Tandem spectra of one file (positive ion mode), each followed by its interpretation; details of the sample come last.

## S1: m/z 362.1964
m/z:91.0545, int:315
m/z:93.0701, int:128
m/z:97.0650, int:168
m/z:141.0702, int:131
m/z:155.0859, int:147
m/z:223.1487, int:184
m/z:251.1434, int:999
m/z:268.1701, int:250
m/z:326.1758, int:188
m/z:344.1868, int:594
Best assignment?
Fragment formulas: 344.1868 C20H26NO4+, 251.1434 C18H19O+, 91.0545 C7H7+. Ion formula C20H28NO5+; adduct and structure open. Confidence 1.00. Retention 397 s.

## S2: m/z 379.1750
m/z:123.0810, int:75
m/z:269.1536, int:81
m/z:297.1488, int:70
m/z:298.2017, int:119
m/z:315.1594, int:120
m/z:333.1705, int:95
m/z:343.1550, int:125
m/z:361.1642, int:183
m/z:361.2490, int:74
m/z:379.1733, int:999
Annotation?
Unassigned. Retention 366 s.

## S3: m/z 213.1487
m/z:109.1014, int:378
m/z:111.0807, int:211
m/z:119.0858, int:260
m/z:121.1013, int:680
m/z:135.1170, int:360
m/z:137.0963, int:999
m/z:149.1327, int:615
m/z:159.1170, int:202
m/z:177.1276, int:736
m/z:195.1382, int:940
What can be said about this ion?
Main product ions: 195.1382 C12H19O2+, 137.0963 C9H13O+. Likely formula C12H20O3 ([M+H]+, ion C12H21O3+). Confidence 0.93. Retention 399 s.

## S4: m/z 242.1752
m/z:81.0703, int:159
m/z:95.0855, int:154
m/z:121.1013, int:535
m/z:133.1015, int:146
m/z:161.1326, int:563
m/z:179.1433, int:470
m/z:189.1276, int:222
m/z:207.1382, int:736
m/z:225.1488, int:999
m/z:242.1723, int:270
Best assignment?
Fragment formulas: 225.1488 C13H21O3+, 207.1382 C13H19O2+, 161.1326 C12H17+, 121.1013 C9H13+. Ion formula C13H24NO3+; adduct and structure open. Confidence 0.99. Retention 386 s.

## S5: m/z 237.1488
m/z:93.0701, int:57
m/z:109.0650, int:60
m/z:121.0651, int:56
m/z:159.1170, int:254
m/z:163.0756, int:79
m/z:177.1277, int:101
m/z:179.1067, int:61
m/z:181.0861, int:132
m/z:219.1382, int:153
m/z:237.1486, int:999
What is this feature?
Level 3: related to the [M+H]+ ion of parthenolide, C=C1C(=O)OC2C1CCC(C)=CCCC1(C)OC21, with -C (-12.0000 Da). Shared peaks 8, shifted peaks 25. Formula C14H20O3, [M+H]+. The link is tentative. Retention 369 s.

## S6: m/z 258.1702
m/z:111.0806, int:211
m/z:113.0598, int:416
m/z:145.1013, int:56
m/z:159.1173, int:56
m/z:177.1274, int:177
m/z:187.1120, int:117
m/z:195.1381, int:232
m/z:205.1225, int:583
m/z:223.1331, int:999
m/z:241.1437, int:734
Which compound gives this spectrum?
Likely formula C13H20O4 ([M+NH4]+, ion C13H24NO4+). Confidence 0.96. Retention 376 s.

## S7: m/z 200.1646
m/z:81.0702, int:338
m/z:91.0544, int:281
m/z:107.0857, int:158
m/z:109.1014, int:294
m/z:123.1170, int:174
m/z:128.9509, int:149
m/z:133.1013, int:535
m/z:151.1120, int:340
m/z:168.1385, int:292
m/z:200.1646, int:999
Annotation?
Ion formula C11H22NO2+; adduct and structure open. Confidence 1.00. Retention 402 s.

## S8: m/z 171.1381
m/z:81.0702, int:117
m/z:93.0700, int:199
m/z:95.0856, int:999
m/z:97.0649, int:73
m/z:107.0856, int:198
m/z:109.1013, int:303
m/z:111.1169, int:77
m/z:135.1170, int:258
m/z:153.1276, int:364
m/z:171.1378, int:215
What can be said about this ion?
Likely formula C10H18O2 ([M+H]+, ion C10H19O2+). Confidence 0.99. Retention 383 s.
Chance of each structure for C10H18O2 [M+H]+: 3-propan-2-ylheptane-2,6-dione, CC(=O)CCC(C(C)=O)C(C)C, p=0.21; delta-Decalactone, CCCCCC1CCCC(=O)O1, p=0.08; decane-2,9-dione, CC(=O)CCCCCCC(C)=O, p=0.04; not listed, p=0.67

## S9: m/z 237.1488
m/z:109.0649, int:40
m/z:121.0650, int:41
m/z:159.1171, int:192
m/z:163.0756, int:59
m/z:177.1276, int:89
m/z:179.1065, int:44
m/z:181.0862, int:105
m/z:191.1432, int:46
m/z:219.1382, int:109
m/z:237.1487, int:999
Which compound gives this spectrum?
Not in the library, but it fragments like parthenolide (C=C1C(=O)OC2C1CCC(C)=CCCC1(C)OC21) offset by -12.0000 = -C. (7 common, 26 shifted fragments) That gives C14H20O3 ([M+H]+). The formula is firmer than the structure. Retention 399 s.

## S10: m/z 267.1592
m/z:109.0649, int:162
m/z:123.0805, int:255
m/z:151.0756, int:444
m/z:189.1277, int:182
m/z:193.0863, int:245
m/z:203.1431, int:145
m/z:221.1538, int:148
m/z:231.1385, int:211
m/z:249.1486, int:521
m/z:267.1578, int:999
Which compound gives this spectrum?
Ion formula C15H23O4+; adduct and structure open. Confidence 1.00. Retention 415 s.

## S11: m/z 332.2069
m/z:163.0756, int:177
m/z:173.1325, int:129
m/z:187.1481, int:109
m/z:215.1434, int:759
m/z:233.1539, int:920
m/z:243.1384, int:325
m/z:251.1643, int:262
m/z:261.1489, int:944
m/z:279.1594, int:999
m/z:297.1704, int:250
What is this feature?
Ion formula C16H30NO6+; adduct and structure open. Confidence 1.00. Retention 375 s.

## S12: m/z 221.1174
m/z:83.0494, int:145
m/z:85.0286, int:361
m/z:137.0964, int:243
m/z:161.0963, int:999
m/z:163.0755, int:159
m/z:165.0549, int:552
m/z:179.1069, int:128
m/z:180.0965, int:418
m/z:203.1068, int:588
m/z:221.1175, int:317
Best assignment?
Ion formula C13H17O3+; adduct and structure open. Confidence 1.00. Retention 396 s.

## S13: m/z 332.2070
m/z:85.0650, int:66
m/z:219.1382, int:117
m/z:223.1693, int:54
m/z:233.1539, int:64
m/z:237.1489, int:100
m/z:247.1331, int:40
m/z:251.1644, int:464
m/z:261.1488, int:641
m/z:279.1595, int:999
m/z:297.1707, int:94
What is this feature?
Main product ions: 279.1595 C16H23O4+, 261.1488 C16H21O3+, 251.1644 C15H23O3+. Likely formula C16H26O6 ([M+NH4]+, ion C16H30NO6+). Confidence 0.99. Retention 417 s.

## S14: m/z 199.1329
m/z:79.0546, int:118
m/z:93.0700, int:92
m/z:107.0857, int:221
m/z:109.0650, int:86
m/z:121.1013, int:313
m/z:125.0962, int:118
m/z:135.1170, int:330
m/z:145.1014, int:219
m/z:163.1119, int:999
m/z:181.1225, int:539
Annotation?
Ion formula C11H19O3+; adduct and structure open. Confidence 1.00. Retention 374 s.

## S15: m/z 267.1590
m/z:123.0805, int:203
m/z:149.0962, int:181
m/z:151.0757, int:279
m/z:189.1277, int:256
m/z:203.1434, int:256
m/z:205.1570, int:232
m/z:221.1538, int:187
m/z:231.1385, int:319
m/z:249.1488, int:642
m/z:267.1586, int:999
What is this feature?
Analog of parthenolide (C=C1C(=O)OC2C1CCC(C)=CCCC1(C)OC21); mass difference +18.0106, +H2O. 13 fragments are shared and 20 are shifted. That gives C15H23O4+. The formula is firmer than the structure. Retention 385 s.

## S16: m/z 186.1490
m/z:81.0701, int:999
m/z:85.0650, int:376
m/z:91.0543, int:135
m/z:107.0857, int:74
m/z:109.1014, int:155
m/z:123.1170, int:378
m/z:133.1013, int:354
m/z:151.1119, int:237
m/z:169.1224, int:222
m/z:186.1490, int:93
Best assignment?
Ion formula C10H20NO2+; adduct and structure open. Confidence 1.00. Retention 401 s.

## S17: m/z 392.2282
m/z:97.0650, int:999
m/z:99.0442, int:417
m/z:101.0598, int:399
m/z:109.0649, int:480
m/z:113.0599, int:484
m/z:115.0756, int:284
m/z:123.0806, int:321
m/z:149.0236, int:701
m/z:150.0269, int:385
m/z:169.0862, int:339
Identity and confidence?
Fragment formulas: 149.0236 C8H5O3+, 113.0599 C6H9O2+, 109.0649 C7H9O+, 101.0598 C5H9O2+, 99.0442 C5H7O2+, 97.0650 C6H9O+. Likely formula C18H30O8 ([M+NH4]+, ion C18H34NO8+). Confidence 0.93. Retention 402 s.
Chance of each structure for C18H30O8 [M+NH4]+: CC(OCC1CO1)C(OCC1CO1)C(OCC1CO1)C(C)OCC1CO1, p=0.07; C(OCC(COCC1CO1)C(COCC1CO1)COCC1CO1)C1CO1, p=0.04; not listed, p=0.89

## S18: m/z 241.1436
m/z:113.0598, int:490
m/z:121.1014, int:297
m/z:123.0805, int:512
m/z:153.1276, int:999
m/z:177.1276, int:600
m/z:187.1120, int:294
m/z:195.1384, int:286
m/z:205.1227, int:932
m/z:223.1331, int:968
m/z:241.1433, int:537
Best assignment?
Fragment formulas: 223.1331 C13H19O3+, 205.1227 C13H17O2+, 153.1276 C10H17O+. Ion formula C13H21O4+; adduct and structure open. Confidence 1.00. Retention 371 s.

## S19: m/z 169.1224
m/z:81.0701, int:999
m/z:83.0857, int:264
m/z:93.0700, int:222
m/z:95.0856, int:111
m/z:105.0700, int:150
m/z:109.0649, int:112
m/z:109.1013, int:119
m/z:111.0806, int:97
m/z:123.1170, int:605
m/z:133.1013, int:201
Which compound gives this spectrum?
Main product ions: 123.1170 C9H15+, 81.0701 C6H9+. Ion formula C10H17O2+; adduct and structure open. Confidence 1.00. Retention 378 s.

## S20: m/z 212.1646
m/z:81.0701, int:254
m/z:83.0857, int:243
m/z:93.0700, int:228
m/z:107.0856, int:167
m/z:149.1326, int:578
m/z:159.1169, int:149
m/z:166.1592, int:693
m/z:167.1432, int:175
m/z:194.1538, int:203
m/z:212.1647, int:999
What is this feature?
Ion formula C12H22NO2+; adduct and structure open. Confidence 1.00. Retention 398 s.

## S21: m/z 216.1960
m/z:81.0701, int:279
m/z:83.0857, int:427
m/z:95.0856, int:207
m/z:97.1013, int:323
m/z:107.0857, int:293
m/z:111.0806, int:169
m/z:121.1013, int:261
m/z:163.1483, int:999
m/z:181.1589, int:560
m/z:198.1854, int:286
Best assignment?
Fragments: 181.1589 C12H21O+, 163.1483 C12H19+, 83.0857 C6H11+. Ion formula C12H26NO2+; adduct and structure open. Confidence 1.00. Retention 405 s.

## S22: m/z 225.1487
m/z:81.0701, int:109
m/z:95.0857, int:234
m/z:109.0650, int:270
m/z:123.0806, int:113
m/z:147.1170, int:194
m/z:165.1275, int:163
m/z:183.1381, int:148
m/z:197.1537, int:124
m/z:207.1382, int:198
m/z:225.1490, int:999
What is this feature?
Main product ions: 207.1382 C13H19O2+, 147.1170 C11H15+, 109.0650 C7H9O+, 95.0857 C7H11+. Ion formula C13H21O3+; adduct and structure open. Confidence 1.00. Retention 378 s.

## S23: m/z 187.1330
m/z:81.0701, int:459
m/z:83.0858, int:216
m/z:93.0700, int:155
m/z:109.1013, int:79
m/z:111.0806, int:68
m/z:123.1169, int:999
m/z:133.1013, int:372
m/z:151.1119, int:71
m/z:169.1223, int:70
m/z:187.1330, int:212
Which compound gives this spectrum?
Main product ions: 133.1013 C10H13+, 123.1169 C9H15+, 83.0858 C6H11+, 81.0701 C6H9+. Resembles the [M+H]+ spectrum of 3-hydroxy-8-undecenoic acid (CCC=CCCCCC(O)CC(=O)O, m/z 201.1485); the precursor differs by -CH2. (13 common, 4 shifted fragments) That gives C10H18O3 ([M+H]+). The formula is firmer than the structure. Retention 375 s.

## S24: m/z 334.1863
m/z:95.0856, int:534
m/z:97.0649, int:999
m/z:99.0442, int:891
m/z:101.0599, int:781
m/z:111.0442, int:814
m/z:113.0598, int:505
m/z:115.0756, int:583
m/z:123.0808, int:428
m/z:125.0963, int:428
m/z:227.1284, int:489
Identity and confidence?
Main product ions: 115.0756 C6H11O2+, 111.0442 C6H7O2+, 101.0599 C5H9O2+, 99.0442 C5H7O2+, 97.0649 C6H9O+, 95.0856 C7H11+. Ion formula C15H28NO7+; adduct and structure open. Confidence 0.95. Retention 384 s.

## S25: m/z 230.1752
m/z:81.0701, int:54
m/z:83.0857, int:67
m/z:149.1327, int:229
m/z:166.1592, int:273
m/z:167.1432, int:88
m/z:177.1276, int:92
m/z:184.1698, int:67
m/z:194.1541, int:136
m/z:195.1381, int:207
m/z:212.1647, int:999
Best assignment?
Fragments: 212.1647 C12H22NO2+, 195.1381 C12H19O2+, 194.1541 C12H20NO+, 177.1276 C12H17O+, 166.1592 C11H20N+, 149.1327 C11H17+. Likely formula C12H23NO3 ([M+H]+, ion C12H24NO3+). Class: Fatty Acyls. Confidence 0.98. Retention 392 s.
Chance of each structure for C12H23NO3 [M+H]+: 12-amino-12-oxododecanoic acid, NC(=O)CCCCCCCCCCC(=O)O (in silico), p=0.21; not listed, p=0.79

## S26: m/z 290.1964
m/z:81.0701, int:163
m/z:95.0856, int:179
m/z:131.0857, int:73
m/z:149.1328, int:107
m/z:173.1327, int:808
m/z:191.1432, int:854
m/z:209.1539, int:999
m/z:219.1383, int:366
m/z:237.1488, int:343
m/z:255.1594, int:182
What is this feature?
Fragments: 209.1539 C13H21O2+, 191.1432 C13H19O+, 173.1327 C13H17+. Level 3: related to the [M+NH4]+ ion of 4-Oxododecanedioic acid, O=C(O)CCCCCCCC(=O)CCC(=O)O, with +C2H4 (+28.0313 Da). 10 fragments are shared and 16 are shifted. Formula C14H24O5, [M+NH4]+. The link is tentative. Retention 394 s.

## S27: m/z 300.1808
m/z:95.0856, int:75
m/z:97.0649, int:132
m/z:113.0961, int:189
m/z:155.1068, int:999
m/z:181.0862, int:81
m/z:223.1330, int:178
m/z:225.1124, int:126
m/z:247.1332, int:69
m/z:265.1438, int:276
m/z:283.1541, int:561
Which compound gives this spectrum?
Fragments: 283.1541 C15H23O5+, 155.1068 C9H15O2+. Likely formula C15H22O5 ([M+NH4]+, ion C15H26NO5+). Confidence 0.99. Retention 393 s.

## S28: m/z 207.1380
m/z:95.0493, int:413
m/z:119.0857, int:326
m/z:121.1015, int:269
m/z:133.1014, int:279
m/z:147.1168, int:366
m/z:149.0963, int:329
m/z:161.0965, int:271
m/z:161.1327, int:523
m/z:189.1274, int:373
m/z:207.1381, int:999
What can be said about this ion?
Ion formula C13H19O2+; adduct and structure open. Confidence 1.00. Retention 397 s.

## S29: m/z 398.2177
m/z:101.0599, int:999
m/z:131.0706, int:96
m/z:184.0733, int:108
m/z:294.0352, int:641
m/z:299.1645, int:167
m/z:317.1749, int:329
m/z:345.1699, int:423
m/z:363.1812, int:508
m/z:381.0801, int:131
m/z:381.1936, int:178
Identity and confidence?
Peaks explained: 363.1812 C20H27O6+, 345.1699 C20H25O5+, 317.1749 C19H25O4+, 299.1645 C19H23O3+, 131.0706 C6H11O3+, 101.0599 C5H9O2+. Likely formula C20H28O7 ([M+NH4]+, ion C20H32NO7+). Confidence 0.95. Retention 391 s.

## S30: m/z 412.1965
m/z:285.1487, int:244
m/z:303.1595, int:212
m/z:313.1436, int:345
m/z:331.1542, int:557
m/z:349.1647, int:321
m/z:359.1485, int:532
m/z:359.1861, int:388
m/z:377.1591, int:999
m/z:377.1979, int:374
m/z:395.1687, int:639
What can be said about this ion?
Main product ions: 377.1591 C20H25O7+, 359.1485 C20H23O6+, 331.1542 C19H23O5+. Ion formula C20H30NO8+; adduct and structure open. Confidence 1.00. Retention 370 s.

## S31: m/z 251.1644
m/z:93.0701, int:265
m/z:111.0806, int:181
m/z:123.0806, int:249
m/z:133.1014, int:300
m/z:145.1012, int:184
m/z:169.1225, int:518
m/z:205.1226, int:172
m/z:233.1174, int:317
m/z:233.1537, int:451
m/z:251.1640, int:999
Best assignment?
Peaks explained: 233.1537 C15H21O2+, 169.1225 C10H17O2+, 133.1014 C10H13+, 93.0701 C7H9+. Ion formula C15H23O3+; adduct and structure open. Confidence 1.00. Retention 384 s.

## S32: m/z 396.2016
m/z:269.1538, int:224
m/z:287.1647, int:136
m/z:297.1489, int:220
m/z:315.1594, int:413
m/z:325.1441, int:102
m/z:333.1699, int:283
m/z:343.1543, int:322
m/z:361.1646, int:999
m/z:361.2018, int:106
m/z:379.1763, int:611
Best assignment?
Assigned ions: 379.1763 C20H27O7+, 361.1646 C20H25O6+. Likely formula C20H26O7 ([M+NH4]+, ion C20H30NO7+). Confidence 0.95. Retention 384 s.

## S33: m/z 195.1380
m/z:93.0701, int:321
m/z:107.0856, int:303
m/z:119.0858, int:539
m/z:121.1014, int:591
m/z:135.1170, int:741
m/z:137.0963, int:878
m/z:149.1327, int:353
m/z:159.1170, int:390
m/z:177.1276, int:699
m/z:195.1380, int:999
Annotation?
Main product ions: 177.1276 C12H17O+, 137.0963 C9H13O+, 135.1170 C10H15+, 121.1014 C9H13+. Ion formula C12H19O2+; adduct and structure open. Confidence 1.00. Retention 395 s.

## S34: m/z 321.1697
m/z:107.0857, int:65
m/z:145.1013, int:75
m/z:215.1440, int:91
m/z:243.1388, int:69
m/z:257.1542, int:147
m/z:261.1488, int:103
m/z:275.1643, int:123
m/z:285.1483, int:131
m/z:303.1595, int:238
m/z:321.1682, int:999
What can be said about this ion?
Likely formula C18H24O5 ([M+H]+, ion C18H25O5+). Confidence 0.87. Retention 389 s.

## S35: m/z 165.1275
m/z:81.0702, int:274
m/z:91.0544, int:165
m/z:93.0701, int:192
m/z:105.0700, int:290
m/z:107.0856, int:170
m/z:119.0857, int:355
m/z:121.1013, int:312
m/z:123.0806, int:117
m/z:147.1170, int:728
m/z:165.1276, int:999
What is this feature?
Fragment formulas: 147.1170 C11H15+, 121.1013 C9H13+, 119.0857 C9H11+, 105.0700 C8H9+, 93.0701 C7H9+, 81.0702 C6H9+. Ion formula C11H17O+; adduct and structure open. Class: Organooxygen compounds. May be an in-source fragment. Confidence 1.00. Retention 414 s.

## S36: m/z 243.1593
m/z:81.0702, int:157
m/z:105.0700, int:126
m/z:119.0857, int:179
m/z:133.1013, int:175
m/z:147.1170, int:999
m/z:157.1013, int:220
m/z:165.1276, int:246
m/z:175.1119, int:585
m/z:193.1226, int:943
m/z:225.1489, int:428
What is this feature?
Peaks explained: 193.1226 C12H17O2+, 175.1119 C12H15O+, 147.1170 C11H15+. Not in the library, but it fragments like Methyl jasmonate (CCC=CCC1C(=O)CCC1CC(=O)OC) offset by +18.0106 = +H2O. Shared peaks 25, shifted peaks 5. That gives C13H23O4+. The formula is firmer than the structure. Retention 385 s.

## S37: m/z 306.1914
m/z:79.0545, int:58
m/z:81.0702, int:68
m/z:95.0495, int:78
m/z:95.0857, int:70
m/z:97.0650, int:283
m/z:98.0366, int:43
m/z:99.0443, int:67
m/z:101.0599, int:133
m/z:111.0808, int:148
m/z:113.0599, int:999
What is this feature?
Likely formula C14H24O6 ([M+NH4]+, ion C14H28NO6+). Confidence 0.93. Retention 387 s.

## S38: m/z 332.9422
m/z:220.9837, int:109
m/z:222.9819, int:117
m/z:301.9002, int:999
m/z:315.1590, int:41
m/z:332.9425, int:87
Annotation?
Unassigned. Retention 374 s.

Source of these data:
Source given for the study: environmental samples
Acquired on: Q Exactive
This injection: extract: solid phase extraction (PPL); setting: pier surface seawater; material: surface seawater dissolved organic matter
Data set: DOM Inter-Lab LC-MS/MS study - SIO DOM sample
